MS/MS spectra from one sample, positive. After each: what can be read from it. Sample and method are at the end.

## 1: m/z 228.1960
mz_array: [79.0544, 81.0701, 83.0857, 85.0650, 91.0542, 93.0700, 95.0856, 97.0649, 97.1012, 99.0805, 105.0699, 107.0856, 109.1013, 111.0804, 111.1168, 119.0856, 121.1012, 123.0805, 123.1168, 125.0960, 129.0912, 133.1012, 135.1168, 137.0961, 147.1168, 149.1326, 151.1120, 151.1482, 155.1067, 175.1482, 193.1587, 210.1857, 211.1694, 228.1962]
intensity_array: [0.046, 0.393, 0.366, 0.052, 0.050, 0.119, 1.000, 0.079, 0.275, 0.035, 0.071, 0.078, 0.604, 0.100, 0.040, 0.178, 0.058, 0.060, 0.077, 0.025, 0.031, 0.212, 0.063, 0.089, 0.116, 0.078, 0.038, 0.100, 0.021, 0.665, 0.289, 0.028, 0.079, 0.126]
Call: Fragments: 175.1482 C13H19+, 109.1013 C8H13+, 95.0856 C7H11+. Ion formula C13H26NO2+; adduct and structure open. Class: Fatty Acyls. It comes off at 8.0 min.

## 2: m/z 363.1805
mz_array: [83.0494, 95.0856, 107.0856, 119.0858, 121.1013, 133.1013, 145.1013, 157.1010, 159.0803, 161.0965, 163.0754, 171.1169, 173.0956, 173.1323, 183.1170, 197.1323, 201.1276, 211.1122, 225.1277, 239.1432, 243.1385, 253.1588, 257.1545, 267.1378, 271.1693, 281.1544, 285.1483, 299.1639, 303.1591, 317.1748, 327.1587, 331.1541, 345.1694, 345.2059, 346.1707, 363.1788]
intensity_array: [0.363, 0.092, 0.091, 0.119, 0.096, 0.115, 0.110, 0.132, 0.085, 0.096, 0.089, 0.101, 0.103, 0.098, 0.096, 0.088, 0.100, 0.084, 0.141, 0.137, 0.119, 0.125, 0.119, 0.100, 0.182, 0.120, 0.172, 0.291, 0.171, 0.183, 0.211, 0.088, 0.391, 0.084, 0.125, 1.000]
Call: Fragment formulas: 345.1694 C20H25O5+, 327.1587 C20H23O4+, 317.1748 C19H25O4+, 299.1639 C19H23O3+, 271.1693 C18H23O2+, 83.0494 C5H7O+. Ion formula C20H27O6+; adduct and structure open. It comes off at 7.9 min.

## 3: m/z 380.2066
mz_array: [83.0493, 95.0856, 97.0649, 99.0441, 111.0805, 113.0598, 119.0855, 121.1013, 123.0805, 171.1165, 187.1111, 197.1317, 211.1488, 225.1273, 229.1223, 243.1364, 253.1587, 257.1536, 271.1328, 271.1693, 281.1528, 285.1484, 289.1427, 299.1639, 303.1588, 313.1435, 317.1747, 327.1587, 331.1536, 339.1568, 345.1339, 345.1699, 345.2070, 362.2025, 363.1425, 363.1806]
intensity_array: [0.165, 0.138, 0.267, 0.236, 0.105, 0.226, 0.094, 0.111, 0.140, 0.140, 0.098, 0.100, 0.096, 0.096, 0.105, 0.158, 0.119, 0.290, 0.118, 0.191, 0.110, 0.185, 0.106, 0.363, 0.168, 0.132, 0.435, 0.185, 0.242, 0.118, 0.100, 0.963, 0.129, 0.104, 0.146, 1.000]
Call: C20H30NO6+; most likely C20H26O6 as [M+NH4]+. No structure assigned. It comes off at 7.9 min.

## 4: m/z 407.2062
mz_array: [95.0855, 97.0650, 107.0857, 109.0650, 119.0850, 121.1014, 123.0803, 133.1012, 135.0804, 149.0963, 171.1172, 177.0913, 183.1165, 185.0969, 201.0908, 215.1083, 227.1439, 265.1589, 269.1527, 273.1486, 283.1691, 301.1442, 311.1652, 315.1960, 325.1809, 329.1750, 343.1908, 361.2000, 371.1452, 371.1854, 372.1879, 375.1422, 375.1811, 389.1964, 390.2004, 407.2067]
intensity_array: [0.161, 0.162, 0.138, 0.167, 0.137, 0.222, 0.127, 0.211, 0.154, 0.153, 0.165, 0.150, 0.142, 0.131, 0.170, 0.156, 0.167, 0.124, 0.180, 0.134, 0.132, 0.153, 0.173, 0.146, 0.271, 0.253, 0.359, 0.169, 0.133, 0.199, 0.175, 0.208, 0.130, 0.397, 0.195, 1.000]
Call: Fragments: 389.1964 C22H29O6+, 343.1908 C21H27O4+. C22H31O7+; most likely C22H30O7 as [M+H]+. No structure assigned. It comes off at 8.0 min.
Candidates for C22H30O7 [M+H]+, with the chance of each: 0.06 COC1=C(C)C2(O)CC(=O)OC3CC4C(C)CC(O)C(=O)C4(C)C(C)(C1=O)C32C | 0.05 Picrasin E, COC1=CC(C)C2CC3OC(=O)CC4(O)C(C)C5OCOC5C(C2(C)C1=O)C34C | 0.89 none of these

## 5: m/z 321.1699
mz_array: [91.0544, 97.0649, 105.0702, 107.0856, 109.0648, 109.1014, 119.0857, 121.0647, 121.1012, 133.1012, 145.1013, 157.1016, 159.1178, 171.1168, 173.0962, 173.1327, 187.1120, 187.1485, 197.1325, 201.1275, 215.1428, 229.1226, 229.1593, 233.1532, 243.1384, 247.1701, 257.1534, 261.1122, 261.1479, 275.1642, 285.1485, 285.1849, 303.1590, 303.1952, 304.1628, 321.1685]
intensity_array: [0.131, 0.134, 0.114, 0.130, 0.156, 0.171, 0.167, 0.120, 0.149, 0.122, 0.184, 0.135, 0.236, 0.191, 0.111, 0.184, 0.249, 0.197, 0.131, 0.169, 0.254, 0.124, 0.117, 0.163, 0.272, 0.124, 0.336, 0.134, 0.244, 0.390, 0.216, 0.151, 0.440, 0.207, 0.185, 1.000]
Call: C18H25O5+; most likely C18H24O5 as [M+H]+. No structure assigned. It comes off at 8.3 min.

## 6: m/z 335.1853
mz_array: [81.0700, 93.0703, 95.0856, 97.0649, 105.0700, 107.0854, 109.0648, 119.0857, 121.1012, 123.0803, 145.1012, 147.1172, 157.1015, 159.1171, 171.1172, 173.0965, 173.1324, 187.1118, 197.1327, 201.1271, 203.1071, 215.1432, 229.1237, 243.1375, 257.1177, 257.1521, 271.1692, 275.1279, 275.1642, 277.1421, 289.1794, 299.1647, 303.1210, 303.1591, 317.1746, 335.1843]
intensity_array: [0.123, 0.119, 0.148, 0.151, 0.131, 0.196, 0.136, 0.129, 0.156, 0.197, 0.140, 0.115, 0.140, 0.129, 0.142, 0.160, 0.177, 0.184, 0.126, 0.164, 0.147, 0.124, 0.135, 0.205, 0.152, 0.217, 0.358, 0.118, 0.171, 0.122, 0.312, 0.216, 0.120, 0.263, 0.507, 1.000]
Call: Ion formula C19H27O5+; adduct and structure open. It comes off at 8.3 min.

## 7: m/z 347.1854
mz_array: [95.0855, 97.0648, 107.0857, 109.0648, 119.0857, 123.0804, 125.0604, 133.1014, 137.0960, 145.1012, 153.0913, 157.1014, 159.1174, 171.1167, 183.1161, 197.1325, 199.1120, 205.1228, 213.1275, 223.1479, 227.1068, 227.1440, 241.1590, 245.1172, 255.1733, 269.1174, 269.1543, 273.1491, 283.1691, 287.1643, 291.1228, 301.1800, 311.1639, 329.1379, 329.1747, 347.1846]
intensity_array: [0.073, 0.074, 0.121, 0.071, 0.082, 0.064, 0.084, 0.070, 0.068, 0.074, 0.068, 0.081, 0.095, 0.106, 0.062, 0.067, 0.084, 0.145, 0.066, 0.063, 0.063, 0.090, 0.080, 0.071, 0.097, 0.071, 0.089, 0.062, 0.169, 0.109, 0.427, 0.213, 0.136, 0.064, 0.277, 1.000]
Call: Peaks explained: 329.1747 C20H25O4+, 301.1800 C19H25O3+, 291.1228 C16H19O5+. Ion formula C20H27O5+; adduct and structure open. It comes off at 8.0 min.

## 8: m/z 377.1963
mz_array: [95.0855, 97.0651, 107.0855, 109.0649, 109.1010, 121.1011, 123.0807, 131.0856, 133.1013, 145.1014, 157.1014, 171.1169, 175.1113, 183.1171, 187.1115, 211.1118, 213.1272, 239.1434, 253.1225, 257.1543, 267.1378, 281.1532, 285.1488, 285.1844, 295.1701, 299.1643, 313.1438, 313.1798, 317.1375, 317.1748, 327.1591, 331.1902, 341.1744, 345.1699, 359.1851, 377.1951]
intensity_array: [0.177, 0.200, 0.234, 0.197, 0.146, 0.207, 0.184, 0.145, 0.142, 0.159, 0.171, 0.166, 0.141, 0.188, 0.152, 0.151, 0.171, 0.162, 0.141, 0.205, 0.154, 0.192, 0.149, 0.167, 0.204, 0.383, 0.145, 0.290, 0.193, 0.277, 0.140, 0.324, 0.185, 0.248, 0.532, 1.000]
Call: Peaks explained: 359.1851 C21H27O5+, 331.1902 C20H27O4+, 299.1643 C19H23O3+. C21H29O6+; most likely C21H28O6 as [M+H]+. No structure assigned. It comes off at 8.3 min.

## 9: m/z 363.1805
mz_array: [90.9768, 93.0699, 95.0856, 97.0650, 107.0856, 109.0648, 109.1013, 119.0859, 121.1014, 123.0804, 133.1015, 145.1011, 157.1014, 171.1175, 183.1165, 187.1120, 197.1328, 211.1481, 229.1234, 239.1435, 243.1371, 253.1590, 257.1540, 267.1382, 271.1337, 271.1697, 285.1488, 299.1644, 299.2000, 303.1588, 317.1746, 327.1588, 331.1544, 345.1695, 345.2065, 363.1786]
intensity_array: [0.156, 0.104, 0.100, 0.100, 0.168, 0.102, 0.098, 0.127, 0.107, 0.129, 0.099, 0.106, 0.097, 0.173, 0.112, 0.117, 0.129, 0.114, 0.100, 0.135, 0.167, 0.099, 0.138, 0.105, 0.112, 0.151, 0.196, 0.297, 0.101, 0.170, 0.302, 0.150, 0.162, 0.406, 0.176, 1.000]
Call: C20H27O6+; most likely C20H26O6 as [M+H]+. No structure assigned. It comes off at 8.3 min.

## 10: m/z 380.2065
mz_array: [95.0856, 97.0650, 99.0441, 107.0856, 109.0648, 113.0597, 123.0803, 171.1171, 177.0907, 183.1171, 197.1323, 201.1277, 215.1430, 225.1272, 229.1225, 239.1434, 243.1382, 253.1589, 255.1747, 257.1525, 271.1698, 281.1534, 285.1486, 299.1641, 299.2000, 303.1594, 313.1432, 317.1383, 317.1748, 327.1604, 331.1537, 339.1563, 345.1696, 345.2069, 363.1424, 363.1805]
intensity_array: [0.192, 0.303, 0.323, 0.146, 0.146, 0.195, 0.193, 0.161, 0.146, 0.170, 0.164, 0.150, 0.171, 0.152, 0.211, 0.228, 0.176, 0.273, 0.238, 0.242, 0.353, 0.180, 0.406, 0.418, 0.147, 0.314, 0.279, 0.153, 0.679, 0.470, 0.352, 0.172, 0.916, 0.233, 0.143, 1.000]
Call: C20H30NO6+; most likely C20H26O6 as [M+NH4]+. No structure assigned. It comes off at 8.2 min.

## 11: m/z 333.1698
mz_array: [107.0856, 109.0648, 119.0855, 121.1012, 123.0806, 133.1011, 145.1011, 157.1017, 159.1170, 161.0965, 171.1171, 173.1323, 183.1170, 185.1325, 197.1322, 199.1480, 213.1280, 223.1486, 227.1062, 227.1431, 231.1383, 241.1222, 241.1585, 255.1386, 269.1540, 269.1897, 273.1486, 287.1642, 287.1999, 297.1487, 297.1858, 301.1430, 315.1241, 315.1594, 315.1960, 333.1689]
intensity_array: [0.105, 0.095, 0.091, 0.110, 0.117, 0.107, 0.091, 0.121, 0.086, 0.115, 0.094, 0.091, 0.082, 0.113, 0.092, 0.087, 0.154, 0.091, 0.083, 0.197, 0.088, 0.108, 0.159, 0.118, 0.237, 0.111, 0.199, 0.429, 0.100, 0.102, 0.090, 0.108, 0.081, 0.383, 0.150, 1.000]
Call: Ion formula C19H25O5+; adduct and structure open. It comes off at 8.0 min.

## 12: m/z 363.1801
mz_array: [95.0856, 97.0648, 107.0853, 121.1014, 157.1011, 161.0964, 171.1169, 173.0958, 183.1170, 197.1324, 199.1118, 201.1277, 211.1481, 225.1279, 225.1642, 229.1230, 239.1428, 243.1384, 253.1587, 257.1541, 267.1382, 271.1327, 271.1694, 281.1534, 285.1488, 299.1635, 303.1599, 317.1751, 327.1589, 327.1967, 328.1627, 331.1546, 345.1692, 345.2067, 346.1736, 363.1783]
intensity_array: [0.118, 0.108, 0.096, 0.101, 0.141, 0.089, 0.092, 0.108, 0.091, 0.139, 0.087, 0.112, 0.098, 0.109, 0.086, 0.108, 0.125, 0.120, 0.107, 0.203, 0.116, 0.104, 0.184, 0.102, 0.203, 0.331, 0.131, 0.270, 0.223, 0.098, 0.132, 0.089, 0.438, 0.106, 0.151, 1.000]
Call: Peaks explained: 345.1692 C20H25O5+, 327.1589 C20H23O4+, 317.1751 C19H25O4+, 299.1635 C19H23O3+, 285.1488 C18H21O3+, 257.1541 C17H21O2+. Ion formula C20H27O6+; adduct and structure open. It comes off at 8.0 min.

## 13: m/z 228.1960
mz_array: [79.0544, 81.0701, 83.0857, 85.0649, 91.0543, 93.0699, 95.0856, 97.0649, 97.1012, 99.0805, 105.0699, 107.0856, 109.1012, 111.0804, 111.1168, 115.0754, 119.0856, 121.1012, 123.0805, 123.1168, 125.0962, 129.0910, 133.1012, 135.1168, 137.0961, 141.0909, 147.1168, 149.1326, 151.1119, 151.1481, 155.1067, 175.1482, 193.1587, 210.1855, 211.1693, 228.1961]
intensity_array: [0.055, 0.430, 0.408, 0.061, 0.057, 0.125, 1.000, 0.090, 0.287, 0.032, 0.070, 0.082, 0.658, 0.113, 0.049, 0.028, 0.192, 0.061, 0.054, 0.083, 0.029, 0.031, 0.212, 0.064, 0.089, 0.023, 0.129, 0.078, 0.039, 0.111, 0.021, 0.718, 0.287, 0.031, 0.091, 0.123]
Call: Ion formula C13H26NO2+; adduct and structure open. Class: Fatty Acyls. It comes off at 8.1 min.

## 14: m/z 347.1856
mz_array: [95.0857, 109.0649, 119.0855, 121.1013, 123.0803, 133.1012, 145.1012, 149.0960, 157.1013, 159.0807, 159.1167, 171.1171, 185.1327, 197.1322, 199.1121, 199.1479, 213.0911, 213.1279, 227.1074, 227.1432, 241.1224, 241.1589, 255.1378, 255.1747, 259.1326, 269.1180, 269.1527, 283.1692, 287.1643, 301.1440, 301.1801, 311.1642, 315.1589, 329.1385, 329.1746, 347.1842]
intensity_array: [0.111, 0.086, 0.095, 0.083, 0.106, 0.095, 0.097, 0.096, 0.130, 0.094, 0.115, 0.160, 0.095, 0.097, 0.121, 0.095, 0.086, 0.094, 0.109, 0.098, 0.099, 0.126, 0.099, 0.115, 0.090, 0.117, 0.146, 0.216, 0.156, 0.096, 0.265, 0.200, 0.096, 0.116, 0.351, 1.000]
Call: Ion formula C20H27O5+; adduct and structure open. It comes off at 8.3 min.

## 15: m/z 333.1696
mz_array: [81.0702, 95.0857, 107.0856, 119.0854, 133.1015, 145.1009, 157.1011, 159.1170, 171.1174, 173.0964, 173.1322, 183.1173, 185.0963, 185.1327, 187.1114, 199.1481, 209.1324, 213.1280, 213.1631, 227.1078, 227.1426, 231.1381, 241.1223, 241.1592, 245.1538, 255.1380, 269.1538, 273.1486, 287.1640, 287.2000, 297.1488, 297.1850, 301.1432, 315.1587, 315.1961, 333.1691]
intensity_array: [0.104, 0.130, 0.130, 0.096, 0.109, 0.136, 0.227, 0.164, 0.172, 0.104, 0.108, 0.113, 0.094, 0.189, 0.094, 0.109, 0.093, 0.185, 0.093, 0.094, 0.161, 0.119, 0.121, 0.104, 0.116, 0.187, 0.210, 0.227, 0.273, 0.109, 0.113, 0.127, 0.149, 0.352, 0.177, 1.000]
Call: Ion formula C19H25O5+; adduct and structure open. It comes off at 8.2 min.

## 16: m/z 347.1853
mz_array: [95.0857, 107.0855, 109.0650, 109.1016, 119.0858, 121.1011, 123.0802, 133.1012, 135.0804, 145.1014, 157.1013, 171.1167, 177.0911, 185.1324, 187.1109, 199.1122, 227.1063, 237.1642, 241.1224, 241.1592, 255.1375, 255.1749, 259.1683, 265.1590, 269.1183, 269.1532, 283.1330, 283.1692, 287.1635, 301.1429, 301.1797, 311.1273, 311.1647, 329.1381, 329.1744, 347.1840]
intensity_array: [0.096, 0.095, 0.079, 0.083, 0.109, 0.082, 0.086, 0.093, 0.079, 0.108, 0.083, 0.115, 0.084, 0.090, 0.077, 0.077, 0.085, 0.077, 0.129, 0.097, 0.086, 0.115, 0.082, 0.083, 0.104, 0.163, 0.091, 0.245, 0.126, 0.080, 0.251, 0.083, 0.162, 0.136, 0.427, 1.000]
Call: Ion formula C20H27O5+; adduct and structure open. It comes off at 7.9 min.

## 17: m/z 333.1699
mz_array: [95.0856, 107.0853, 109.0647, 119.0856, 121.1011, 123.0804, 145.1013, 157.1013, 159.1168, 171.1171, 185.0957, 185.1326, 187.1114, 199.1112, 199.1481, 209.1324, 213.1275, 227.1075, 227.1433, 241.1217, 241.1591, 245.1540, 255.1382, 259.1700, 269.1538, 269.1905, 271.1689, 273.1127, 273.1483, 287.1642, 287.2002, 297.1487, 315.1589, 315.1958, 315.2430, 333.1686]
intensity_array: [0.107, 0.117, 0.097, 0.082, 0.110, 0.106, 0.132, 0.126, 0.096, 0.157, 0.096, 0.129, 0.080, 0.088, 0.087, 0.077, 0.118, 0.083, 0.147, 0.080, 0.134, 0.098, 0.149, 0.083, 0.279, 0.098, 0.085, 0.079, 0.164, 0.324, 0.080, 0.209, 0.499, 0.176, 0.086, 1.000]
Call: Ion formula C19H25O5+; adduct and structure open. It comes off at 7.9 min.

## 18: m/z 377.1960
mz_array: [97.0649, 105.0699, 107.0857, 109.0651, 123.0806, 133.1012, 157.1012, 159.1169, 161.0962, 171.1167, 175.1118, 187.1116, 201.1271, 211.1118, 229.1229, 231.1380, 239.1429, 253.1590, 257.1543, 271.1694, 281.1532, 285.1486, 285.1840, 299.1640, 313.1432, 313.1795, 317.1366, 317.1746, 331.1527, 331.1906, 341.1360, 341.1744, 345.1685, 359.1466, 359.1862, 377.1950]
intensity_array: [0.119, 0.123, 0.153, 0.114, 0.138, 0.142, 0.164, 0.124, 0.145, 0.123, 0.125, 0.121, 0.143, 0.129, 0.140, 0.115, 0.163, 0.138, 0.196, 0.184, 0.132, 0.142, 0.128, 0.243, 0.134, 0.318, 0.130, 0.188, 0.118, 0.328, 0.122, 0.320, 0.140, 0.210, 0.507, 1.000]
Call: Ion formula C21H29O6+; adduct and structure open. It comes off at 7.9 min.

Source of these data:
Source given for the study: environmental samples
MS platform: Q Exactive
This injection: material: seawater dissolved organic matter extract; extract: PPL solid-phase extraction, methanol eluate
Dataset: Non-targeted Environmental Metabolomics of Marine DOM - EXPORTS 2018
